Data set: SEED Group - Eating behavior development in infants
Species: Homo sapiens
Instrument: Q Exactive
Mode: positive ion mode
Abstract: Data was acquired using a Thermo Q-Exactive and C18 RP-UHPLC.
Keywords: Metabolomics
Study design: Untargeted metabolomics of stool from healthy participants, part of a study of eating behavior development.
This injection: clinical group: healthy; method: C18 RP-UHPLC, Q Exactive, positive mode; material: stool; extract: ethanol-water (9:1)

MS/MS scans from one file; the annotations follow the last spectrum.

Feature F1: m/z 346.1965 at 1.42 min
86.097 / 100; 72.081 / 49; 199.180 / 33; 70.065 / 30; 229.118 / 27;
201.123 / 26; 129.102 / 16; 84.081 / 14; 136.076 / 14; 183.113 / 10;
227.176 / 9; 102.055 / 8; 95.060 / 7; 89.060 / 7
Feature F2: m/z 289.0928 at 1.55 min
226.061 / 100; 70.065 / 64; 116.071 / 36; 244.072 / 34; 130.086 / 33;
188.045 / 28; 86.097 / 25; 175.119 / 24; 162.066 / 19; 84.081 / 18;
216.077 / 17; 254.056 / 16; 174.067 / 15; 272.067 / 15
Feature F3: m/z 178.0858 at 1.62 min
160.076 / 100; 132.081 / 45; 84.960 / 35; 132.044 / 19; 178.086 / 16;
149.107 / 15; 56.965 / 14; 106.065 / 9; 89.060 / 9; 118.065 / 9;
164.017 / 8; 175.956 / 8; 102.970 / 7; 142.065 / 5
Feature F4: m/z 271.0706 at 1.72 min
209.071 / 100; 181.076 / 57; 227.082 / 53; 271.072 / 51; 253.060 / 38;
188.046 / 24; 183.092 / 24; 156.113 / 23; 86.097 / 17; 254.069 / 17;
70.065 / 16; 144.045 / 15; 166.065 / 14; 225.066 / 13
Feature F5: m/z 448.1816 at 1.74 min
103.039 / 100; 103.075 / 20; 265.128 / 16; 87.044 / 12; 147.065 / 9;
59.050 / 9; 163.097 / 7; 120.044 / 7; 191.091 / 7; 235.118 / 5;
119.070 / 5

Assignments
F1 (346.1965): Ion C15H28N3O6+, likely [M+H]+ of C15H27N3O6; structure open.
Annotated peaks: 70.065 C4H8N+ | 72.081 C4H10N+ | 84.081 C5H10N+ | 86.097 C5H12N+ | 89.060 C4H9O2+ | 95.060 C5H7N2+ | 102.055 C4H8NO2+ | 129.102 C6H13N2O+ | 136.076 C8H10NO+ | 183.113 C9H15N2O2+ | 199.180 C11H23N2O+ | 201.123 C9H17N2O3+ | 227.176 C12H23N2O2+ | 229.118 C10H17N2O4+
F2 (289.0928): Ion C13H13N4O4+, likely [M+H]+ of C13H12N4O4; structure open.
Annotated peaks: 70.065 C4H8N+ | 162.066 C8H8N3O+ | 174.067 C9H8N3O+ | 188.045 C9H6N3O2+ | 216.077 C11H10N3O2+ (loss of C2H3NO2) | 226.061 C12H8N3O2+ (loss of CH5NO2) | 244.072 C12H10N3O3+ (loss of CH3NO) | 254.056 C13H8N3O3+ (loss of H2O + NH3) | 272.067 C13H10N3O4+ (loss of NH3)
F3 (178.0858): Ion C10H12NO2+, likely [M+H]+ of C10H11NO2; structure open.
Annotated peaks: 106.065 C7H8N+ (loss of C3H4O2) | 118.065 C8H8N+ (loss of C2H4O2) | 132.044 C8H6NO+ (loss of C2H6O) | 132.081 C9H10N+ (loss of CH2O2) | 142.065 C10H8N+ (loss of 2 H2O) | 160.076 C10H10NO+ (loss of H2O) | 178.086 C10H12NO2+ (precursor)
F4 (271.0706): Ion C14H11N2O4+, likely [M+H]+ of C14H10N2O4; structure open.
Ranked candidates for C14H10N2O4 [M+H]+: 18% 5,10-dihydrophenazine-2,7-dicarboxylic acid, O=C(O)c1ccc2c(c1)Nc1ccc(C(=O)O)cc1N2 | 12% 5,5a-dihydrophenazine-1,6-dicarboxylic acid, O=C(O)C1=CC=CC2=Nc3c(cccc3C(=O)O)NC12 | 6% 10H-phenazine-1,5-dicarboxylic acid, O=C(O)c1cccc2c1Nc1ccccc1N2C(=O)O | 3% 1,10-phenanthroline-1,10-dicarboxylic acid, O=C(O)N1C=CC=c2ccc3c(c21)N(C(=O)O)C=CC=3 | 61% something else
Annotated peaks: 144.045 C9H6NO+ | 166.065 C12H8N+ | 181.076 C12H9N2+ (loss of C2H2O4) | 183.092 C12H11N2+ (loss of C2O4) | 209.071 C13H9N2O+ (loss of CH2O3) | 225.066 C13H9N2O2+ (loss of CH2O2) | 227.082 C13H11N2O2+ (loss of CO2) | 253.060 C14H9N2O3+ (loss of H2O) | 254.069 C14H10N2O3+• | 271.072 C14H11N2O4+ (precursor)
F5 (448.1816): Tentative composition C19H30NO11+.
Annotated peaks: 59.050 C3H7O+ | 87.044 C4H7O2+ | 103.039 C4H7O3+ | 103.075 C5H11O2+ | 119.070 C5H11O3+ | 147.065 C6H11O4+ | 163.097 C7H15O4+ | 191.091 C8H15O5+ | 235.118 C10H19O6+ | 265.128 C11H21O7+
